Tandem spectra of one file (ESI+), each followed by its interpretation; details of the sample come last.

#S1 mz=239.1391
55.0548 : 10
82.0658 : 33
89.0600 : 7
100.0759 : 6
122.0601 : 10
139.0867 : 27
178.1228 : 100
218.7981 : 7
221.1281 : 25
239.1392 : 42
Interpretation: Ion formula C12H19N2O3+; adduct and structure open. Observed at 218 s.
Assigned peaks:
55.0548 = C4H7+
82.0658 = C5H8N+
100.0759 = C5H10NO+
122.0601 = C7H8NO+
139.0867 = C7H11N2O+
178.1228 = C11H16NO+ loss of CH3NO2
221.1281 = C12H17N2O2+ loss of H2O
239.1392 = C12H19N2O3+ (precursor)

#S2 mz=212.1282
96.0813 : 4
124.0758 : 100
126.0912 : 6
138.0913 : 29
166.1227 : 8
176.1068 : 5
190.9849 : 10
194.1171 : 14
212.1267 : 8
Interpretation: Ion formula C11H18NO3+; adduct and structure open. Observed at 282 s.
Assigned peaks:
96.0813 = C6H10N+
124.0758 = C7H10NO+ loss of C4H8O2
126.0912 = C7H12NO+ loss of C4H6O2
138.0913 = C8H12NO+ loss of C3H6O2
166.1227 = C10H16NO+ loss of CH2O2
176.1068 = C11H14NO+ loss of 2 H2O
194.1171 = C11H16NO2+ loss of H2O
212.1267 = C11H18NO3+ (precursor)

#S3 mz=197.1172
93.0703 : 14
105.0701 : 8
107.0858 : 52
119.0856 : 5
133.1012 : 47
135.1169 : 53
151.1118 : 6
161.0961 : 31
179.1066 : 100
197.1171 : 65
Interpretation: [M+H]+, C11H16O3, CC1(C)CC(O)CC2(C)OC(=O)C=C12, Loliolide [level 2]. (Organoheterocyclic compounds > Benzofurans). Observed at 318 s.
Assigned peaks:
93.0703 = C7H9+
105.0701 = C8H9+ loss of C3H8O3
107.0858 = C8H11+ loss of C3H6O3
119.0856 = C9H11+ loss of C2H6O3
133.1012 = C10H13+ loss of CH2O2 + H2O
135.1169 = C10H15+ loss of CH2O3
151.1118 = C10H15O+ loss of CH2O2
161.0961 = C11H13O+ loss of 2 H2O
179.1066 = C11H15O2+ loss of H2O
197.1171 = C11H17O3+ (precursor)

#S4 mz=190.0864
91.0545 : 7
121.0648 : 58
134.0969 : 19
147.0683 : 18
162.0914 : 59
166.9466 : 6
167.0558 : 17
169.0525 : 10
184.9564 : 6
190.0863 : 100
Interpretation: Ion formula C11H12NO2+; adduct and structure open. Observed at 335 s.
Assigned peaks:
91.0545 = C7H7+ loss of C4H5NO2
121.0648 = C8H9O+ loss of C3H3NO
134.0969 = C9H12N+ loss of C2O2
147.0683 = C9H9NO+•
162.0914 = C10H12NO+ loss of CO
190.0863 = C11H12NO2+ (precursor)

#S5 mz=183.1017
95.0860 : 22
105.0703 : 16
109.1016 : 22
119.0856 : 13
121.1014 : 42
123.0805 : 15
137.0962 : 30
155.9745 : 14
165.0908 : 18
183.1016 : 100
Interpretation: Likely formula C10H14O3 ([M+H]+, ion C10H15O3+). Observed at 345 s.
Assigned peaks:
95.0860 = C7H11+ loss of C3H4O3
105.0703 = C8H9+ loss of C2H6O3
109.1016 = C8H13+ loss of C2H2O3
119.0856 = C9H11+ loss of CH2O2 + H2O
121.1014 = C9H13+ loss of CH2O3
123.0805 = C8H11O+ loss of C2H4O2
137.0962 = C9H13O+ loss of CH2O2
165.0908 = C10H13O2+ loss of H2O
183.1016 = C10H15O3+ (precursor)

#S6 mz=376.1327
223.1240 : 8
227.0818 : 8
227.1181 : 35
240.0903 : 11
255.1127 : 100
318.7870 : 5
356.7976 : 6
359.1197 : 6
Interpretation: Likely formula C18H21N3O4S ([M+H]+, ion C18H22N3O4S+). Observed at 284 s.
Assigned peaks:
223.1240 = C15H15N2+
227.0818 = C13H11N2O2+
227.1181 = C14H15N2O+
240.0903 = C14H12N2O2+•
255.1127 = C15H15N2O2+

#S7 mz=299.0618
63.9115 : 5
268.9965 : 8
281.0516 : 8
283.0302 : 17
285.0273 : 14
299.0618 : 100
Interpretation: Not annotated. Observed at 219 s.

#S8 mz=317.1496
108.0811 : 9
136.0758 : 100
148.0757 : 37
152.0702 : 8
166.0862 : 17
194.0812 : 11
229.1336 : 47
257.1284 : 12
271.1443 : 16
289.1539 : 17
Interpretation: Ion formula C17H21N2O4+; adduct and structure open. Observed at 283 s.
Assigned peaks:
108.0811 = C7H10N+
136.0758 = C8H10NO+
148.0757 = C9H10NO+
152.0702 = C8H10NO2+
166.0862 = C9H12NO2+
194.0812 = C10H12NO3+
229.1336 = C14H17N2O+ loss of C3H4O3
257.1284 = C15H17N2O2+ loss of C2H4O2
271.1443 = C16H19N2O2+ loss of CH2O2

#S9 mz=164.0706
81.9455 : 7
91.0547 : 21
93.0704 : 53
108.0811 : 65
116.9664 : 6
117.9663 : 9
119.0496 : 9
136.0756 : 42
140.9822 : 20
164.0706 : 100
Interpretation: Ion formula C9H10NO2+; adduct and structure open. Observed at 323 s.
Assigned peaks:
91.0547 = C7H7+ loss of C2H3NO2
93.0704 = C7H9+ loss of C2HNO2
108.0811 = C7H10N+ loss of C2O2
119.0496 = C8H7O+ loss of CH3NO
136.0756 = C8H10NO+ loss of CO
164.0706 = C9H10NO2+ (precursor)

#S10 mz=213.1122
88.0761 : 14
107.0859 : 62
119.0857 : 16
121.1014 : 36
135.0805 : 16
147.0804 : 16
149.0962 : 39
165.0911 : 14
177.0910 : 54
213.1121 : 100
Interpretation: Likely formula C11H16O4 ([M+H]+, ion C11H17O4+). Observed at 237 s.
Assigned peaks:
107.0859 = C8H11+
119.0857 = C9H11+ loss of C2H6O4
121.1014 = C9H13+ loss of C2H4O4
135.0805 = C9H11O+ loss of C2H6O3
147.0804 = C10H11O+ loss of CH6O3
149.0962 = C10H13O+ loss of CH2O2 + H2O
165.0911 = C10H13O2+ loss of CH4O2
177.0910 = C11H13O2+ loss of 2 H2O
213.1121 = C11H17O4+ (precursor)

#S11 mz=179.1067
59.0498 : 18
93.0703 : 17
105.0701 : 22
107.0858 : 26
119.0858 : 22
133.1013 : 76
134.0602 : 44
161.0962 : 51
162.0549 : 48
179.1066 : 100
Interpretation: Ion formula C11H15O2+; adduct and structure open. Observed at 312 s.
Assigned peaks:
59.0498 = C3H7O+
93.0703 = C7H9+ loss of C4H6O2
105.0701 = C8H9+ loss of C3H6O2
107.0858 = C8H11+ loss of C3H4O2
119.0858 = C9H11+ loss of C2H4O2
133.1013 = C10H13+ loss of CH2O2
161.0962 = C11H13O+ loss of H2O
179.1066 = C11H15O2+ (precursor)

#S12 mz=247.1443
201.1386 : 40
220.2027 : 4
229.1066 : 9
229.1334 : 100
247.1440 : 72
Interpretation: Ion formula C14H19N2O2+; adduct and structure open. Observed at 213 s.
Assigned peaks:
201.1386 = C13H17N2+ loss of CH2O2
229.1334 = C14H17N2O+ loss of H2O
247.1440 = C14H19N2O2+ (precursor)

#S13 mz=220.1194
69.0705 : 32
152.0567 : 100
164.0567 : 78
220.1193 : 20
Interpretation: Likely formula C10H13N5O ([M+H]+, ion C10H14N5O+). Observed at 327 s.
Assigned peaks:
69.0705 = C5H9+
152.0567 = C5H6N5O+ loss of C5H8
164.0567 = C6H6N5O+ loss of C4H8
220.1193 = C10H14N5O+ (precursor)
Candidates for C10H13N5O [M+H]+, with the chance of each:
8-oxo-isopentenyladenine, CC(C)=CCNc1ncnc2[nH]c(=O)[nH]c12 (0.42)
6-(3-methylbut-2-enylimino)-3,5-dihydropurin-2-one, CC(C)=CCN=C1NC(=O)NC2=NC=NC21 (0.18)
something else (0.40)

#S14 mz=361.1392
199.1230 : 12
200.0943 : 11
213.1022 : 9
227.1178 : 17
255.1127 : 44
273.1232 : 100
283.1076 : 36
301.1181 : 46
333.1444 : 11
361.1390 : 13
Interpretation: Likely formula C18H20N2O6 ([M+H]+, ion C18H21N2O6+). Observed at 320 s.
Assigned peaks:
199.1230 = C13H15N2+
200.0943 = C12H12N2O+•
213.1022 = C13H13N2O+
227.1178 = C14H15N2O+
255.1127 = C15H15N2O2+
273.1232 = C15H17N2O3+ loss of C3H4O3
283.1076 = C16H15N2O3+ loss of C2H6O3
301.1181 = C16H17N2O4+ loss of C2H4O2
333.1444 = C17H21N2O5+ loss of CO
361.1390 = C18H21N2O6+ (precursor)
Candidates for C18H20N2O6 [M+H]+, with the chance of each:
CC1=C(CCC(=O)O)C(=Cc2[nH]c(C=O)c(C)c2CCC(=O)O)NC1=O (in silico) (0.09)
Cc1c(-c2[nH]c(C=O)c(CCC(=O)O)c2C)[nH]c(C=O)c1CCC(=O)O (in silico) (0.03)
Cc1c(C=O)[nH]c(-c2[nH]c(C=O)c(C)c2CCC(=O)O)c1CCC(=O)O (in silico) (0.03)
something else (0.85)

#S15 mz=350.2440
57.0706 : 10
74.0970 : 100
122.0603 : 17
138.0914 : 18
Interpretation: Formula only (level 4): C19H31N3O3, [M+H]+. Observed at 338 s.
Assigned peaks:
57.0706 = C4H9+
74.0970 = C4H12N+
122.0603 = C7H8NO+
138.0914 = C8H12NO+

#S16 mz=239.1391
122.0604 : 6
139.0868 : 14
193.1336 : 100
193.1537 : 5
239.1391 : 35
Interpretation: Likely formula C12H18N2O3 ([M+H]+, ion C12H19N2O3+). Observed at 345 s.
Assigned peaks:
122.0604 = C7H8NO+
139.0868 = C7H11N2O+
193.1336 = C11H17N2O+ loss of CH2O2
239.1391 = C12H19N2O3+ (precursor)
Candidates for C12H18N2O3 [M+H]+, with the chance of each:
COc1nc(CC(C)C)cnc1C(C)C(=O)O (in silico) (0.05)
CCC(C(=O)O)c1cnc(C(C)C)c(OC)n1 (in silico) (0.04)
CCC(C)c1cnc(C(C)C(=O)O)c(OC)n1 (in silico) (0.03)
something else (0.88)

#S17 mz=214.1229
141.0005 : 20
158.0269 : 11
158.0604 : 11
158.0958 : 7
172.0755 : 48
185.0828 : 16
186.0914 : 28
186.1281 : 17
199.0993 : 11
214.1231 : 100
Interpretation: Ion formula C14H16NO+; adduct and structure open. Observed at 227 s.
Assigned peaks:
158.0604 = C10H8NO+ loss of C4H8
172.0755 = C11H10NO+ loss of C3H6
186.0914 = C12H12NO+ loss of C2H4
186.1281 = C13H16N+ loss of CO
199.0993 = C13H13NO+•
214.1231 = C14H16NO+ (precursor)

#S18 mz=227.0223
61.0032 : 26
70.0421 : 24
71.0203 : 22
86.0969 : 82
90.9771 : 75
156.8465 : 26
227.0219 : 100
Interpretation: No confident match or formula. Observed at 244 s.

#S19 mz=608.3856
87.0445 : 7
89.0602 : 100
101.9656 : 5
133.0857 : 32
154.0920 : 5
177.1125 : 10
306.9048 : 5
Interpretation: HO-PEG13-OH, OCCOCCOCCOCCOCCOCCOCCOCCOCCOCCOCCOCCOCCO; C26H54O14, [M+NH4]+. No standard was run. Likely class: Organooxygen compounds. Observed at 314 s.
Assigned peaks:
87.0445 = C4H7O2+
89.0602 = C4H9O2+ (*CCOCCO)
133.0857 = C6H13O3+ (*CCOCCOCCO)
177.1125 = C8H17O4+ (*CCOCCOCCOCCO)
Candidates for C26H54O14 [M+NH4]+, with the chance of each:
HO-PEG13-OH, OCCOCCOCCOCCOCCOCCOCCOCCOCCOCCOCCOCCOCCO (0.96)
something else (0.04)

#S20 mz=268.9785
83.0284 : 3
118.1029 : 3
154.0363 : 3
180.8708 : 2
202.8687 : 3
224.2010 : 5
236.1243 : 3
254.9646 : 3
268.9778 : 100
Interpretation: No confident match or formula. Observed at 188 s.

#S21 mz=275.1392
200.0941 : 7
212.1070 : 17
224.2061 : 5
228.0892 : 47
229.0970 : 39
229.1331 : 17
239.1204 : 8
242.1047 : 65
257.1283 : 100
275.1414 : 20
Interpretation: Likely formula C15H18N2O3 ([M+H]+, ion C15H19N2O3+). Observed at 292 s.
Assigned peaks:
212.1070 = C14H14NO+ loss of CH5NO2
228.0892 = C13H12N2O2+•
229.0970 = C13H13N2O2+ loss of C2H6O
242.1047 = C14H14N2O2+•
257.1283 = C15H17N2O2+ loss of H2O
275.1414 = C15H19N2O3+ (precursor)

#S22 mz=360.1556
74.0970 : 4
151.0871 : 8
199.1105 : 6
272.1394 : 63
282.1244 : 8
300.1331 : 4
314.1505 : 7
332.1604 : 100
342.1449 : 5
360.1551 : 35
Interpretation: Likely formula C18H21N3O5 ([M+H]+, ion C18H22N3O5+). Observed at 275 s.
Assigned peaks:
74.0970 = C4H12N+
151.0871 = C8H11N2O+
272.1394 = C15H18N3O2+ loss of C3H4O3
282.1244 = C16H16N3O2+ loss of C2H6O3
314.1505 = C17H20N3O3+ loss of CH2O2
332.1604 = C17H22N3O4+ loss of CO
342.1449 = C18H20N3O4+ loss of H2O
360.1551 = C18H22N3O5+ (precursor)

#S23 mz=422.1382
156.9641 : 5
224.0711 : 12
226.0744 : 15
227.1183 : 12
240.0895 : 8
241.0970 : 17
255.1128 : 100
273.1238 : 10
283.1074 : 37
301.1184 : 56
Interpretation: Ion formula C19H24N3O6S+; adduct and structure open. Likely class: Carboxylic acids and derivatives. Observed at 231 s.
Assigned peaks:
226.0744 = C7H16NO5S+
227.1183 = C14H15N2O+
241.0970 = C14H13N2O2+
255.1128 = C15H15N2O2+
273.1238 = C15H17N2O3+
301.1184 = C16H17N2O4+

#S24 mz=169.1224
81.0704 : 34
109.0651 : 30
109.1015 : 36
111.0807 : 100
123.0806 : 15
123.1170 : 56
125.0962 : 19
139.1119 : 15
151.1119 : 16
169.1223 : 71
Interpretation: Likely formula C10H16O2 ([M+H]+, ion C10H17O2+). Observed at 329 s.
Assigned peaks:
81.0704 = C6H9+ loss of C4H8O2
109.0651 = C7H9O+ loss of C3H8O
109.1015 = C8H13+ loss of C2H4O2
111.0807 = C7H11O+ loss of C3H6O
123.0806 = C8H11O+ loss of C2H6O
123.1170 = C9H15+ loss of CH2O2
125.0962 = C8H13O+ loss of C2H4O
139.1119 = C9H15O+ loss of CH2O
151.1119 = C10H15O+ loss of H2O
169.1223 = C10H17O2+ (precursor)

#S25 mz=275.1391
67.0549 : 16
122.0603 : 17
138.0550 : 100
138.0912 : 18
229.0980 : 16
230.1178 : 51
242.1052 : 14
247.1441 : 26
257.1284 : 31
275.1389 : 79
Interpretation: Ion formula C15H19N2O3+; adduct and structure open. Observed at 337 s.
Assigned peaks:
67.0549 = C5H7+
122.0603 = C7H8NO+
138.0550 = C7H8NO2+
138.0912 = C8H12NO+
229.0980 = C13H13N2O2+ loss of C2H6O
230.1178 = C14H16NO2+ loss of CH3NO
242.1052 = C14H14N2O2+•
247.1441 = C14H19N2O2+ loss of CO
257.1284 = C15H17N2O2+ loss of H2O
275.1389 = C15H19N2O3+ (precursor)

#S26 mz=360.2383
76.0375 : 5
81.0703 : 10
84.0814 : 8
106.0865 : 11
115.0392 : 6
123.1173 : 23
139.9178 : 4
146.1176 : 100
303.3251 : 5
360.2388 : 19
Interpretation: Likely formula C18H33NO6 ([M+H]+, ion C18H34NO6+). Observed at 213 s.
Assigned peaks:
81.0703 = C6H9+
84.0814 = C5H10N+
106.0865 = C4H12NO2+
115.0392 = C5H7O3+
123.1173 = C9H15+
146.1176 = C7H16NO2+
360.2388 = C18H34NO6+ (precursor)
Candidates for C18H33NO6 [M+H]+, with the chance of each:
COC(=O)CCC(=O)OC1CC(C)(C)N(OCC(C)(C)O)C(C)(C)C1 (0.04)
CC(C)(O)CON1C(C)(C)CC(OC(=O)CCCC(=O)O)CC1(C)C (0.03)
CC1(C)CC(O)CC(C)(C)N1CCOCCOC(=O)CCCC(=O)O (in silico) (0.03)
something else (0.90)

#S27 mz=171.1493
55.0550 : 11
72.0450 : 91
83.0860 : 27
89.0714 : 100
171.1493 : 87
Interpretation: Likely formula C9H18N2O ([M+H]+, ion C9H19N2O+). Observed at 208 s.
Assigned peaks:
55.0550 = C4H7+
72.0450 = C3H6NO+ loss of C6H13N
83.0860 = C6H11+ loss of C3H8N2O
89.0714 = C3H9N2O+ loss of C6H10
171.1493 = C9H19N2O+ (precursor)
Candidates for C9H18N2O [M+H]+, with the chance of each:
3-Cyclohexyl-1,1-dimethylurea, CN(C)C(=O)NC1CCCCC1 (0.28)
something else (0.72)

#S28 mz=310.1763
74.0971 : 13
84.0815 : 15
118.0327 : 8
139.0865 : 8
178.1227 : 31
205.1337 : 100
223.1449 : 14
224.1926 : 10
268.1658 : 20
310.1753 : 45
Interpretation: Likely formula C15H23N3O4 ([M+H]+, ion C15H24N3O4+). Likely class: Carboxylic acids and derivatives. Observed at 213 s.
Assigned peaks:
74.0971 = C4H12N+
84.0815 = C5H10N+
139.0865 = C7H11N2O+
178.1227 = C11H16NO+
205.1337 = C12H17N2O+
223.1449 = C12H19N2O2+ loss of C3H5NO2
268.1658 = C13H22N3O3+ loss of C2H2O
310.1753 = C15H24N3O4+ (precursor)

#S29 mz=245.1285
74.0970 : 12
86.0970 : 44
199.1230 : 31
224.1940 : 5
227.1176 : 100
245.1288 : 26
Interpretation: Ion formula C14H17N2O2+; adduct and structure open. Observed at 198 s.
Assigned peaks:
74.0970 = C4H12N+
86.0970 = C5H12N+
199.1230 = C13H15N2+ loss of CH2O2
227.1176 = C14H15N2O+ loss of H2O
245.1288 = C14H17N2O2+ (precursor)

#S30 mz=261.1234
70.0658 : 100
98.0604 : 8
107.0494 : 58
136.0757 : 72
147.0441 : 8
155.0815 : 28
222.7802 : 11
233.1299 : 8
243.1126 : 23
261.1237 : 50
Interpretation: [M+H]+, C14H16N2O3, C1CCC2C(O)=NC(Cc3ccc(O)cc3)C(=O)N12, cyclo(tyrosyl-prolyl) [level 2]. Compound class: Organic acids and derivatives / Carboxylic acids and derivatives. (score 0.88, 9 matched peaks). Observed at 198 s.
Assigned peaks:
70.0658 = C4H8N+ pyrrolinium (proline/pyrrolidine immonium)
98.0604 = C5H8NO+
107.0494 = C7H7O+ hydroxybenzyl
136.0757 = C8H10NO+ tyrosine immonium
147.0441 = C9H7O2+
155.0815 = C7H11N2O2+ (*C1N=C(O)C2CCCN2C1=O)
233.1299 = C13H17N2O2+ loss of CO
261.1237 = C14H17N2O3+ (precursor)

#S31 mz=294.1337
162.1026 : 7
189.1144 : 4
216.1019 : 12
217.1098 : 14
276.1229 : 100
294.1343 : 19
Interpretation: Ion formula C15H20NO5+; adduct and structure open. Observed at 219 s.
Assigned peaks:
216.1019 = C13H14NO2+ loss of C2H6O3
217.1098 = C13H15NO2+•
276.1229 = C15H18NO4+ loss of H2O
294.1343 = C15H20NO5+ (precursor)

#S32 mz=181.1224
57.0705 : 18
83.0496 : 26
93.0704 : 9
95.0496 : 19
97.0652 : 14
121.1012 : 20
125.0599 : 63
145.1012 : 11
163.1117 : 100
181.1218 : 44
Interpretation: Likely formula C11H16O2 ([M+H]+, ion C11H17O2+). Observed at 271 s.
Assigned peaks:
57.0705 = C4H9+
83.0496 = C5H7O+ loss of C6H10O
93.0704 = C7H9+ loss of C4H8O2
95.0496 = C6H7O+ loss of C5H10O
97.0652 = C6H9O+ loss of C5H8O
121.1012 = C9H13+ loss of C2H4O2
125.0599 = C7H9O2+ loss of C4H8
145.1012 = C11H13+ loss of 2 H2O
163.1117 = C11H15O+ loss of H2O
181.1218 = C11H17O2+ (precursor)
Candidates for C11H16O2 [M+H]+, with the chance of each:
3-methyl-1-(7-oxabicyclo[2.2.1]heptan-2-yl)but-2-en-1-one, CC(C)=CC(=O)C1CC2CCC1O2 (0.09)
2,2-dimethyl-5,6,7,8-tetrahydro-3H-chromen-4-one, CC1(C)CC(=O)C2=C(CCCC2)O1 (0.06)
CC(C)=CC(=O)CC1CCCC1=O (in silico) (0.03)
something else (0.82)

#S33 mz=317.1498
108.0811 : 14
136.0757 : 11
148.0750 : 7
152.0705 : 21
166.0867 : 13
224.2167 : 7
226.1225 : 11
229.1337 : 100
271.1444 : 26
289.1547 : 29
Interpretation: Likely formula C17H20N2O4 ([M+H]+, ion C17H21N2O4+). Observed at 328 s.
Assigned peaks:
108.0811 = C7H10N+
136.0757 = C8H10NO+
152.0705 = C8H10NO2+
166.0867 = C9H12NO2+
226.1225 = C15H16NO+ loss of C2H5NO3
229.1337 = C14H17N2O+ loss of C3H4O3
271.1444 = C16H19N2O2+ loss of CH2O2
289.1547 = C16H21N2O3+ loss of CO

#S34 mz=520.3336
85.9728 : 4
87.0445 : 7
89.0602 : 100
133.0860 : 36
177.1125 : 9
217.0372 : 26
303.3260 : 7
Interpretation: undecaethylene glycol, OCCOCCOCCOCCOCCOCCOCCOCCOCCOCCOCCO; C22H46O12, [M+NH4]+. No standard was run. Likely class: Organooxygen compounds. Observed at 291 s.
Assigned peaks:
87.0445 = C4H7O2+
89.0602 = C4H9O2+ (*CCOCCO)
133.0860 = C6H13O3+ (*CCOCCOCCO)
177.1125 = C8H17O4+ (*CCOCCOCCOCCO)
Candidates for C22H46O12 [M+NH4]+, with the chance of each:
undecaethylene glycol, OCCOCCOCCOCCOCCOCCOCCOCCOCCOCCOCCO (0.92)
something else (0.08)

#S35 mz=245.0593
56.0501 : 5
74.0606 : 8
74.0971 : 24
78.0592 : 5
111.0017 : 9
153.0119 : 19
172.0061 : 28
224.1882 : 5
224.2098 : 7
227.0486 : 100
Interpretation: Likely formula C9H12N2O4S ([M+H]+, ion C9H13N2O4S+). Likely class: Azoles. Observed at 178 s.
Assigned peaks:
56.0501 = C3H6N+
74.0606 = C3H8NO+
111.0017 = C4H3N2S+
153.0119 = C6H5N2OS+ loss of C3H8O3
172.0061 = C6H6NO3S+ loss of C3H7NO
227.0486 = C9H11N2O3S+ loss of H2O

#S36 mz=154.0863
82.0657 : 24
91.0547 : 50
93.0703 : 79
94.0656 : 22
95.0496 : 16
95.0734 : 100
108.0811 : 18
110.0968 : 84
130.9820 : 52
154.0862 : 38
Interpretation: Ion formula C8H12NO2+; adduct and structure open. Observed at 337 s.
Assigned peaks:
82.0657 = C5H8N+ loss of C3H4O2
91.0547 = C7H7+ loss of CH5NO2
93.0703 = C7H9+ loss of CH3NO2
94.0656 = C6H8N+ loss of C2H4O2
95.0496 = C6H7O+ loss of C2H5NO
108.0811 = C7H10N+ loss of CH2O2
110.0968 = C7H12N+ loss of CO2
154.0862 = C8H12NO2+ (precursor)

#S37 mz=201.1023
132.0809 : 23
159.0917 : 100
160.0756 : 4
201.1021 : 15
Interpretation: Ion formula C12H13N2O+; adduct and structure open. Observed at 271 s.
Assigned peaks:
132.0809 = C9H10N+ loss of C3H3NO
159.0917 = C10H11N2+ loss of C2H2O
160.0756 = C10H10NO+ loss of C2H3N
201.1021 = C12H13N2O+ (precursor)

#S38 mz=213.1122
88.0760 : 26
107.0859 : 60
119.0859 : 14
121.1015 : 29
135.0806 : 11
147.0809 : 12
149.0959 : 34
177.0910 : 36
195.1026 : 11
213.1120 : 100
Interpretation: Likely formula C11H16O4 ([M+H]+, ion C11H17O4+). Observed at 263 s.
Assigned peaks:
107.0859 = C8H11+
119.0859 = C9H11+ loss of C2H6O4
121.1015 = C9H13+ loss of C2H4O4
135.0806 = C9H11O+ loss of C2H6O3
147.0809 = C10H11O+ loss of CH6O3
149.0959 = C10H13O+ loss of CH2O2 + H2O
177.0910 = C11H13O2+ loss of 2 H2O
195.1026 = C11H15O3+ loss of H2O
213.1120 = C11H17O4+ (precursor)

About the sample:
Species: Stanieria cyanosphaera SAG 33.87
Instrument: Q Exactive HF
Study design: A panel of cyanobacterial strains was grown and sampled as culture supernatant (solid-phase extracted) and as cell pellet extract for non-targeted LC-MS/MS metabolomics. The study supports a native metabolomics screen for chymotrypsin-binding protease inhibitors. Blanks, a medium control and a QC are included.
Material: culture supernatant (SPE)
Method: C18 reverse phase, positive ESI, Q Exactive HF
Extract: solid-phase extraction of supernatant
Study: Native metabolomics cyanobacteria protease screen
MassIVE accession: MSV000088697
